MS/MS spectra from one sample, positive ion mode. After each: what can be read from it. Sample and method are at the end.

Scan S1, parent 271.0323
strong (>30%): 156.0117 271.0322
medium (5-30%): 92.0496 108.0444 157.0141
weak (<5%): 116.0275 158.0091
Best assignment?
Putatively sulfamethizole (C9H10N4O2S2, [M+H]+): S(=O)(=O)(Nc1nnc(C)s1)c1ccc(N)cc1. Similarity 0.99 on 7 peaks. Retention time: 2.2 min.
Peak formulas, by exact mass: 92.0496: C6H6N+ (piece *c1ccc(N)cc1); 108.0444: C6H6NO+; 116.0275: C3H6N3S+; 156.0117: C6H6NO2S+ (piece *S(=O)(=O)c1ccc(N)cc1); 158.0091: C6H8NS2+; 271.0322: C9H11N4O2S2+ (precursor)

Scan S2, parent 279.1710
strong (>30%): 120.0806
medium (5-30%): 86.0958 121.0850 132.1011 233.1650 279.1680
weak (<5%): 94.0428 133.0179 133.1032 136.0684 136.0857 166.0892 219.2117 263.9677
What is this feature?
Tentative: H-Phe-Leu-OH (C15H22N2O3, [M+H]+), CC(C)CC(NC(=O)C(N)Cc1ccccc1)C(=O)O, or a close isomer. The isomer Phenylalanylisoleucine (CCC(C)C(NC(=O)C(N)Cc1ccccc1)C(=O)O) fits about as well. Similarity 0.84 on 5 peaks. Retention time: 2.5 min.
Peak formulas, by exact mass: 86.0958: C5H12N+; 120.0806: C8H10N+; 132.1011: C6H14NO2+; 233.1650: C14H21N2O+ (CH2O2 lost); 279.1680: C15H23N2O3+ (precursor)

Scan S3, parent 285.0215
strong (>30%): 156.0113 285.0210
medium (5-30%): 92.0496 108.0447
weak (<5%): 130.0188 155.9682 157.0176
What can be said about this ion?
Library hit: Sulfachloropyridazine; C10H9ClN4O2S; [M+H]+; Nc1ccc(S(=O)(=O)Nc2ccc(Cl)nn2)cc1. Could also be Sulfaclozine (Nc1ccc(S(=O)(=O)Nc2cncc(Cl)n2)cc1). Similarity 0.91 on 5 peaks. Retention time: 2.6 min.
Peak formulas, by exact mass: 92.0496: C6H6N+; 108.0447: C6H6NO+; 156.0113: C6H6NO2S+; 285.0210: C10H10ClN4O2S+ (precursor)

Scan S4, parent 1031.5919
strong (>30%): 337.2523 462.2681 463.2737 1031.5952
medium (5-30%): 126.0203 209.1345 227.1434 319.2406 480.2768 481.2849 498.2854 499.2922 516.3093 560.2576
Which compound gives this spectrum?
Ion formula C52H91N2O14S2+; adduct and structure open. Confidence 1.00. Retention time: 3.8 min.
Chance of each structure for C26H45NO7S [2M+H]+: Taurocholic acid, CC(CCC(=O)NCCS(=O)(=O)O)C1CCC2C3C(O)CC4CC(O)CCC4(C)C3CC(O)C12C (0.30); CC1CC(O)CC2CC(O)C3C(CC(O)C4(C)C(C(C)CCC(=O)NCCS(=O)(=O)O)CCC34)C12 (0.03); something else (0.67)
Peak formulas, by exact mass: 209.1345: C13H21S+; 227.1434: C16H19O+; 516.3093: C33H42NO4+; 1031.5952: C52H91N2O14S2+ (precursor)

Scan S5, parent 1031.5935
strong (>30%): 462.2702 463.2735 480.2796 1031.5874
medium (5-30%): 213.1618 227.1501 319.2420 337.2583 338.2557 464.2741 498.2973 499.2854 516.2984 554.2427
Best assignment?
Ion formula C52H91N2O14S2+; adduct and structure open. Confidence 1.00. Retention time: 3.8 min.
Peak formulas, by exact mass: 338.2557: C16H36NO6+; 1031.5874: C52H91N2O14S2+ (precursor)

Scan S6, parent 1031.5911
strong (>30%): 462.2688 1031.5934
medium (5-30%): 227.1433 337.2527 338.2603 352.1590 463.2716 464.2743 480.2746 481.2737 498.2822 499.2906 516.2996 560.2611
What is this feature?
Ion formula C52H91N2O14S2+; adduct and structure open. Confidence 1.00. Retention time: 3.8 min.
Chance of each structure for C26H45NO7S [2M+H]+: Taurocholic acid, CC(CCC(=O)NCCS(=O)(=O)O)C1CCC2C3C(O)CC4CC(O)CCC4(C)C3CC(O)C12C (0.30); CC1CC(O)CC2CC(O)C3C(CC(O)C4(C)C(C(C)CCC(=O)NCCS(=O)(=O)O)CCC34)C12 (0.03); something else (0.67)
Peak formulas, by exact mass: 227.1433: C16H19O+; 1031.5934: C52H91N2O14S2+ (precursor)

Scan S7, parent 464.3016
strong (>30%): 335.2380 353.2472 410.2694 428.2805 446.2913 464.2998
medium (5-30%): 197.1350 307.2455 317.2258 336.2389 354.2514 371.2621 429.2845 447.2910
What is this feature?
Ion C26H42NO6+, likely [M+H]+ of C26H41NO6; structure open. Likely class: Steroids and steroid derivatives. Confidence 0.93. Retention time: 3.8 min.
Chance of each structure for C26H41NO6 [M+H]+: 7-oxo-glycodeoxycholate, CC(CCC(=O)NCC(=O)O)C1CCC2C3C(=O)CC4CC(O)CCC4(C)C3CC(O)C12C (0.44); something else (0.56)
Peak formulas, by exact mass: 317.2258: C24H29+; 335.2380: C24H31O+; 353.2472: C24H33O2+; 410.2694: C26H36NO3+ (3 H2O lost); 428.2805: C26H38NO4+ (2 H2O lost); 446.2913: C26H40NO5+ (H2O lost); 464.2998: C26H42NO6+ (precursor)

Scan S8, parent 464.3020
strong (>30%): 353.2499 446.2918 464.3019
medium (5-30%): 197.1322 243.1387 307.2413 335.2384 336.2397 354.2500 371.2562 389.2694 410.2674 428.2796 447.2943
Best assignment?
Ion C26H42NO6+, likely [M+H]+ of C26H41NO6; structure open. Confidence 0.91. Retention time: 3.9 min.
Chance of each structure for C26H41NO6 [M+H]+: 7-oxo-glycodeoxycholate, CC(CCC(=O)NCC(=O)O)C1CCC2C3C(=O)CC4CC(O)CCC4(C)C3CC(O)C12C (0.44); something else (0.56)
Peak formulas, by exact mass: 197.1322: C15H17+; 243.1387: C16H19O2+; 307.2413: C23H31+; 335.2384: C24H31O+; 353.2499: C24H33O2+; 371.2562: C24H35O3+ (C2H7NO3 lost); 389.2694: C24H37O4+ (C2H5NO2 lost); 410.2674: C26H36NO3+ (3 H2O lost); 428.2796: C26H38NO4+ (2 H2O lost); 446.2918: C26H40NO5+ (H2O lost); 464.3019: C26H42NO6+ (precursor)

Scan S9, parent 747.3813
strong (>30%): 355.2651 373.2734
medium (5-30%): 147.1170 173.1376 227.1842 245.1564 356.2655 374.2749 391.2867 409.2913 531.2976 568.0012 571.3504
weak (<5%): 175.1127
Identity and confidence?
Ion C36H59O16+, likely [M+H]+ of C36H58O16; structure open. Confidence 0.93. Retention time: 3.9 min.
Chance of each structure for C36H58O16 [M+H]+: CC(CCC(=O)O)C1CCC2C3C(O)CC4CC(OC5OC(C(=O)O)C(OC6OC(CO)C(O)C(O)C6O)C(O)C5O)CCC4(C)C3CC(O)C12C (in silico) (0.09); CC(CCC(=O)O)C1CCC2C3C(O)CC4CC(OC5OC(C(=O)O)C(O)C(OC6OC(CO)C(O)C(O)C6O)C5O)CCC4(C)C3CC(O)C12C (in silico) (0.07); something else (0.84)
Peak formulas, by exact mass: 147.1170: C11H15+; 175.1127: C12H15O+; 355.2651: C24H35O2+; 373.2734: C24H37O3+; 391.2867: C24H39O4+; 409.2913: C31H37+; 531.2976: C23H47O13+; 571.3504: C30H51O10+

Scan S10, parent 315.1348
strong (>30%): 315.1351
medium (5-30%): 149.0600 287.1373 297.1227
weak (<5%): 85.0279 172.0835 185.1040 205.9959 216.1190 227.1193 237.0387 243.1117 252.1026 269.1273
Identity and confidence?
Ion C17H19N2O4+, likely [M+H]+ of C17H18N2O4; structure open. Confidence 0.80. Retention time: 3.9 min.
Peak formulas, by exact mass: 85.0279: C4H5O2+; 149.0600: C9H9O2+; 227.1193: C14H15N2O+ (C3H4O3 lost); 243.1117: C14H15N2O2+ (C3H4O2 lost); 252.1026: C16H14NO2+ (CH5NO2 lost); 269.1273: C16H17N2O2+ (CH2O2 lost); 287.1373: C16H19N2O3+ (CO lost); 297.1227: C17H17N2O3+ (H2O lost); 315.1351: C17H19N2O4+ (precursor)

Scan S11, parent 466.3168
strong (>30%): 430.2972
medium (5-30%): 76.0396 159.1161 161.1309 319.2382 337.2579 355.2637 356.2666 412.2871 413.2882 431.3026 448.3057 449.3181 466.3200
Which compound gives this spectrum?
Level 3: C26H43NO6 | [M+H]+ | glycohyocholic acid or isomer | C1CC2C3C(O)C(O)C4CC(O)CCC4(C)C3CCC2(C)C1C(C)CCC(=O)NCC(=O)O. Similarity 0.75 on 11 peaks. Retention time: 4.0 min.
Peak formulas, by exact mass: 76.0396: C2H6NO2+; 337.2579: C17H37O6+; 355.2637: C24H35O2+; 412.2871: C26H38NO3+ (3 H2O lost); 430.2972: C26H40NO4+ (2 H2O lost); 448.3057: C26H42NO5+ (H2O lost); 466.3200: C26H44NO6+ (precursor)

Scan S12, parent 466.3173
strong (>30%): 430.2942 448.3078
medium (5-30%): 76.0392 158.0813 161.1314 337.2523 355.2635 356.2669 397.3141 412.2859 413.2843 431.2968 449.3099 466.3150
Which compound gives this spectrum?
[M+H]+ of C26H43NO6. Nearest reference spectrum glycohyocholic acid, CC(CCC(=O)NCC(=O)O)C1CCC2C3C(O)C(O)C4CC(O)CCC4(C)C3CCC12C; the fit is partial, so an isomer is as likely. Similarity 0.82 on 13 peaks. Retention time: 4.0 min.
Peak formulas, by exact mass: 76.0392: C2H6NO2+; 337.2523: C24H33O+; 355.2635: C24H35O2+; 412.2859: C26H38NO3+ (3 H2O lost); 430.2942: C26H40NO4+ (2 H2O lost); 448.3078: C26H42NO5+ (H2O lost); 466.3150: C26H44NO6+ (precursor)

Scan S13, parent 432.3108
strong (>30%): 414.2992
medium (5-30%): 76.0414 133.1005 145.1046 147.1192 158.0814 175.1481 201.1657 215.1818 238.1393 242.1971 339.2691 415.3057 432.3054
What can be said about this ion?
Ion formula C26H42NO4+; adduct and structure open. Confidence 1.00. Retention time: 4.1 min.
Peak formulas, by exact mass: 133.1005: C10H13+; 158.0814: C7H12NO3+; 175.1481: C13H19+; 339.2691: C24H35O+ (C2H7NO3 lost); 414.2992: C26H40NO3+ (H2O lost)

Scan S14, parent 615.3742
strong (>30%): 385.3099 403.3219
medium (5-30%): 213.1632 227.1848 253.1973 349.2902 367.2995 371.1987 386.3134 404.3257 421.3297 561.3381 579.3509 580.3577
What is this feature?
Ion C32H55O11+, likely [M+H]+ of C32H54O11; structure open. Confidence 0.95. Retention time: 4.1 min.
Peak formulas, by exact mass: 213.1632: C16H21+; 253.1973: C19H25+; 385.3099: C26H41O2+; 403.3219: C26H43O3+; 421.3297: C26H45O4+; 561.3381: C32H49O8+ (3 H2O lost); 579.3509: C32H51O9+ (2 H2O lost)

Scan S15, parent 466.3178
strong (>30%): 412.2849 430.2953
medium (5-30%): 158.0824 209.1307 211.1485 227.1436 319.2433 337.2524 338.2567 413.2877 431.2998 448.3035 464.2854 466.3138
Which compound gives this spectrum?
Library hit: glycocholic acid; C26H43NO6; [M+H]+; C1C(O)C2C(CC(O)C3(C)C(C(C)CCC(=O)NCC(=O)O)CCC23)C2(C)CCC(O)CC12. Retention time: 4.1 min.
Peak formulas, by exact mass: 158.0824: C7H12NO3+ (piece *C(C)CCC(=O)NCC(=O)O); 211.1485: C16H19+; 227.1436: C16H19O+; 319.2433: C24H31+; 337.2524: C24H33O+; 412.2849: C26H38NO3+ (3 H2O lost); 430.2953: C26H40NO4+ (2 H2O lost); 448.3035: C26H42NO5+ (H2O lost); 466.3138: C26H44NO6+ (precursor)

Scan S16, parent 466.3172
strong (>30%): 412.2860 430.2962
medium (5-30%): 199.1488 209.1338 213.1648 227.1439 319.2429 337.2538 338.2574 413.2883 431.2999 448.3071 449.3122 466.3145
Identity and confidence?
C26H43NO6, seen as [M+H]+. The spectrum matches glycocholic acid, CC12C(O)CC3C(C(O)CC4CC(O)CCC43C)C1CCC2C(C)CCC(=O)NCC(=O)O (MSI level 2). Retention time: 4.1 min.
Peak formulas, by exact mass: 199.1488: C15H19+; 209.1338: C16H17+; 213.1648: C16H21+; 227.1439: C16H19O+; 319.2429: C24H31+; 337.2538: C24H33O+; 412.2860: C26H38NO3+ (3 H2O lost); 430.2962: C26H40NO4+ (2 H2O lost); 448.3071: C26H42NO5+ (H2O lost); 466.3145: C26H44NO6+ (precursor)

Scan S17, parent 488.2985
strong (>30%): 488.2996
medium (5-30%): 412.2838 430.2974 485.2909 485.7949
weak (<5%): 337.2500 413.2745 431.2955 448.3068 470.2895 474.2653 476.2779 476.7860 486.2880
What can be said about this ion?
glycocholic acid, CC(CCC(=O)NCC(=O)O)C1CCC2C3C(O)CC4CC(O)CCC4(C)C3CC(O)C12C or a close isomer (C26H43NO6, [M+Na]+). Confidence 0.92. Retention time: 4.1 min.
Chance of each structure for C26H43NO6 [M+Na]+: glycocholic acid, CC(CCC(=O)NCC(=O)O)C1CCC2C3C(O)CC4CC(O)CCC4(C)C3CC(O)C12C (0.27); CC(CCC(=O)NCC(=O)O)C1CCC2C3(O)CCC4CC(O)CCC4(C)C3CC(O)C12C (0.07); something else (0.66)
Peak formulas, by exact mass: 430.2974: C26H40NO4+ (H3NaO2 lost); 470.2895: C26H41NNaO5+ (H2O lost); 488.2996: C26H43NNaO6+ (precursor)

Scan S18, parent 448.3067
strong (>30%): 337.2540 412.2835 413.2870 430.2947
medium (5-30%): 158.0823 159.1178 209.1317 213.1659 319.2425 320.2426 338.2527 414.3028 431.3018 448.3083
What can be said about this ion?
Ion formula C26H42NO5+; adduct and structure open. Confidence 1.00. Retention time: 4.1 min.
Peak formulas, by exact mass: 158.0823: C7H12NO3+; 159.1178: C12H15+; 209.1317: C16H17+; 319.2425: C24H31+; 320.2426: C16H34NO5+; 337.2540: C24H33O+; 412.2835: C26H38NO3+ (2 H2O lost); 430.2947: C26H40NO4+ (H2O lost); 448.3083: C26H42NO5+ (precursor)

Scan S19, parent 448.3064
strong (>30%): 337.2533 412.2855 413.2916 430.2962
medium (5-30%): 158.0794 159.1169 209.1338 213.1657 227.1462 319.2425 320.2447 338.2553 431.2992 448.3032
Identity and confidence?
Ion formula C26H42NO5+; adduct and structure open. Likely class: Steroids and steroid derivatives. Confidence 1.00. Retention time: 4.2 min.
Peak formulas, by exact mass: 159.1169: C12H15+; 209.1338: C16H17+; 319.2425: C24H31+; 320.2447: C16H34NO5+; 337.2533: C24H33O+; 412.2855: C26H38NO3+ (2 H2O lost); 430.2962: C26H40NO4+ (H2O lost); 448.3032: C26H42NO5+ (precursor)

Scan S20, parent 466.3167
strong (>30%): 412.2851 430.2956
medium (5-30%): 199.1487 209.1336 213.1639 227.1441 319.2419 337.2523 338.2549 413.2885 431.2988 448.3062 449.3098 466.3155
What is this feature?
Putatively glycocholic acid (C26H43NO6, [M+H]+): CC(CCC(=O)NCC(=O)O)C1CCC2C3C(O)CC4CC(O)CCC4(C)C3CC(O)C12C. Retention time: 4.2 min.
Peak formulas, by exact mass: 199.1487: C15H19+; 209.1336: C16H17+; 213.1639: C16H21+; 227.1441: C16H19O+; 319.2419: C24H31+; 337.2523: C24H33O+; 412.2851: C26H38NO3+ (3 H2O lost); 430.2956: C26H40NO4+ (2 H2O lost); 448.3062: C26H42NO5+ (H2O lost); 466.3155: C26H44NO6+ (precursor)

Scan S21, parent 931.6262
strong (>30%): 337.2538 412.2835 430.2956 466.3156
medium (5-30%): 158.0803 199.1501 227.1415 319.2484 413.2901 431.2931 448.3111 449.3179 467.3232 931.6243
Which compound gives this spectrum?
Ion formula C52H87N2O12+; adduct and structure open. Confidence 1.00. Retention time: 4.2 min.
Peak formulas, by exact mass: 158.0803: C7H12NO3+; 227.1415: C16H19O+; 319.2484: C17H35O5+; 337.2538: C24H33O+; 412.2835: C26H38NO3+; 413.2901: C23H41O6+; 430.2956: C26H40NO4+; 466.3156: C26H44NO6+; 467.3232: C23H47O9+; 931.6243: C52H87N2O12+ (precursor)

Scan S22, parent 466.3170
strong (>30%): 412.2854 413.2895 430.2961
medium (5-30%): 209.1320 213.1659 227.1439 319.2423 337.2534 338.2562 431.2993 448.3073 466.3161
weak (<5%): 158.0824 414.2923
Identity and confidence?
C26H43NO6, seen as [M+H]+. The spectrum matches glycocholic acid, CC(CCC(=O)NCC(=O)O)C1CCC2C3C(O)CC4CC(O)CCC4(C)C3CC(O)C12C (MSI level 2). Retention time: 4.2 min.
Peak formulas, by exact mass: 158.0824: C7H12NO3+ (piece *C(C)CCC(=O)NCC(=O)O); 209.1320: C16H17+; 227.1439: C16H19O+; 319.2423: C24H31+; 337.2534: C24H33O+; 412.2854: C26H38NO3+ (3 H2O lost); 430.2961: C26H40NO4+ (2 H2O lost); 448.3073: C26H42NO5+ (H2O lost); 466.3161: C26H44NO6+ (precursor)

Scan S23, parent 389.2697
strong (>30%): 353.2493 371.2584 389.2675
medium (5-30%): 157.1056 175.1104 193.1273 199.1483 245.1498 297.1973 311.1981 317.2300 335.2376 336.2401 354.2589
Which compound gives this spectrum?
Ion formula C24H37O4+; adduct and structure open. Likely class: Steroids and steroid derivatives. Confidence 1.00. Retention time: 4.2 min.
Chance of each structure: 3,12-Diketocholanic acid, CC(CCC(=O)O)C1CCC2C3CCC4CC(=O)CCC4(C)C3CC(=O)C12C as [M+H]+ (0.11); CC(CCC(=O)O)C1CCC2C3C(O)C(O)C4CC(O)CCC4(C)C3CC(O)C12C as [M+H-2H2O]+ (0.07); 7-Ketodeoxycholic acid, CC(CCC(=O)O)C1CCC2C3C(=O)CC4CC(O)CCC4(C)C3CC(O)C12C as [M+H-H2O]+ (0.03); something else (0.79)
Peak formulas, by exact mass: 199.1483: C15H19+; 335.2376: C24H31O+ (3 H2O lost); 353.2493: C24H33O2+ (2 H2O lost); 371.2584: C24H35O3+ (H2O lost); 389.2675: C24H37O4+ (precursor)

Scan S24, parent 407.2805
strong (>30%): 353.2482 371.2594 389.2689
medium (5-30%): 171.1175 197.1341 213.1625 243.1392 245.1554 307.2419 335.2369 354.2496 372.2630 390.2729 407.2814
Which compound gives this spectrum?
Formula C24H38O5, ion [M+H]+. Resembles 3-alpha-7-beta-12-keto (CC(CCC(=O)O)C1CCC2C3C(O)CC4CC(O)CCC4(C)C3CC(=O)C12C) but not peak for peak; possibly an isomer. The isomer 7-Ketodeoxycholic acid (CC(CCC(=O)O)C1CCC2C3C(=O)CC4CC(O)CCC4(C)C3CC(O)C12C) fits about as well. Retention time: 4.2 min.
Peak formulas, by exact mass: 171.1175: C13H15+; 197.1341: C15H17+; 213.1625: C16H21+; 245.1554: C16H21O2+; 307.2419: C23H31+; 335.2369: C24H31O+ (H8O4 lost); 353.2482: C24H33O2+ (3 H2O lost); 371.2594: C24H35O3+ (2 H2O lost); 389.2689: C24H37O4+ (H2O lost); 407.2814: C24H39O5+ (precursor)

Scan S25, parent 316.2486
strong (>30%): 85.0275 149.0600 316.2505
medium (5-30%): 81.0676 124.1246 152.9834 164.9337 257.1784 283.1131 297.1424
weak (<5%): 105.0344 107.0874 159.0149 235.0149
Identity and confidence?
Ion formula C17H34NO4+; adduct and structure open. Confidence 0.98. Retention time: 4.3 min.
Peak formulas, by exact mass: 85.0275: C4H5O2+; 105.0344: C7H5O+; 149.0600: C9H9O2+; 316.2505: C17H34NO4+ (precursor)

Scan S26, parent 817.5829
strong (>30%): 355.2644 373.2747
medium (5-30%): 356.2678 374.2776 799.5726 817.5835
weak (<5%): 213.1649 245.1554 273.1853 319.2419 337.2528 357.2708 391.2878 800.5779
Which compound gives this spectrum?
Ion formula C48H81O10+; adduct and structure open. Likely class: Steroids and steroid derivatives. Confidence 1.00. Retention time: 4.5 min.
Chance of each structure for C24H40O5 [2M+H]+: cholic acid, CC(CCC(=O)O)C1CCC2C3C(O)CC4CC(O)CCC4(C)C3CC(O)C12C (0.30); something else (0.70)
Peak formulas, by exact mass: 337.2528: C24H33O+; 355.2644: C24H35O2+; 373.2747: C24H37O3+; 799.5726: C48H79O9+ (H2O lost); 817.5835: C48H81O10+ (precursor)

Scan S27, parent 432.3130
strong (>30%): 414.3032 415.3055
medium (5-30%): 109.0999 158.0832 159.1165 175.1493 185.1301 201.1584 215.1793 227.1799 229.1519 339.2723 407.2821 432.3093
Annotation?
Ion formula C26H42NO4+; adduct and structure open. Confidence 0.99. Retention time: 4.6 min.
Peak formulas, by exact mass: 109.0999: C8H13+; 159.1165: C12H15+; 175.1493: C13H19+; 215.1793: C16H23+; 227.1799: C17H23+; 414.3032: C26H40NO3+ (H2O lost); 432.3093: C26H42NO4+ (precursor)

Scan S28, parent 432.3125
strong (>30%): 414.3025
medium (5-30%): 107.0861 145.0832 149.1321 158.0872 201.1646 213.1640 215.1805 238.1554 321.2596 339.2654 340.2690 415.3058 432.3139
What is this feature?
glycodeoxycholic acid, CC(CCC(=O)NCC(=O)O)C1CCC2C3CCC4CC(O)CCC4(C)C3CC(O)C12C or a close isomer (C26H43NO5, [M+H-H2O]+). Confidence 0.93. Retention time: 4.7 min.
Chance of each structure for C26H43NO5 [M+H-H2O]+: glycodeoxycholic acid, CC(CCC(=O)NCC(=O)O)C1CCC2C3CCC4CC(O)CCC4(C)C3CC(O)C12C (0.48); Glycohyodeoxycholic acid, CC(CCC(=O)NCC(=O)O)C1CCC2C3CC(O)C4CC(O)CCC4(C)C3CCC12C (0.08); Glycoursodeoxycholic acid, CC(CCC(=O)NCC(=O)O)C1CCC2C3C(O)CC4CC(O)CCC4(C)C3CCC12C (0.05); something else (0.39)
Peak formulas, by exact mass: 107.0861: C8H11+; 149.1321: C11H17+; 201.1646: C15H21+; 213.1640: C16H21+; 215.1805: C16H23+; 321.2596: C24H33+; 414.3025: C26H40NO3+ (H2O lost); 432.3139: C26H42NO4+ (precursor)

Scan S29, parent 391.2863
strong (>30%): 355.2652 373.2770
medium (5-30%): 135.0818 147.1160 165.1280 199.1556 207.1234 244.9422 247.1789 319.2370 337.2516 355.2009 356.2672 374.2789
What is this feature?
Ion formula C24H39O4+; adduct and structure open. Confidence 0.99. Retention time: 4.9 min.
Peak formulas, by exact mass: 135.0818: C9H11O+; 147.1160: C11H15+; 165.1280: C11H17O+; 337.2516: C24H33O+ (3 H2O lost); 355.2652: C24H35O2+ (2 H2O lost); 373.2770: C24H37O3+ (H2O lost)

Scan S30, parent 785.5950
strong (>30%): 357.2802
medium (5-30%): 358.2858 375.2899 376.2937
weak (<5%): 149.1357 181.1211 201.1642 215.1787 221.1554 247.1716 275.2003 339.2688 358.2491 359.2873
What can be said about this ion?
Ion formula C48H81O8+; adduct and structure open. Likely class: Steroids and steroid derivatives. Confidence 1.00. Retention time: 5.2 min.
Chance of each structure for C24H40O4 [2M+H]+: ChenoDeoxyCholic acid, CC(CCC(=O)O)C1CCC2C3C(O)CC4CC(O)CCC4(C)C3CCC12C (0.30); Hyodeoxycholic acid, CC(CCC(=O)O)C1CCC2C3CC(O)C4CC(O)CCC4(C)C3CCC12C (0.06); something else (0.64)
Peak formulas, by exact mass: 357.2802: C24H37O2+; 375.2899: C24H39O3+

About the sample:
Species: Homo sapiens
Instrument: impact
Preparation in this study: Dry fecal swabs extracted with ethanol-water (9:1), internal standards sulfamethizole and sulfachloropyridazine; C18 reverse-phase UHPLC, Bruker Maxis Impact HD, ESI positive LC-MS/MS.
Extract: ethanol-water (9:1)
Time: day 6
Clinical group: healthy
Material: feces
Method: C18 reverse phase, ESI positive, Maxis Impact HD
Data set: Malawi Legume Study
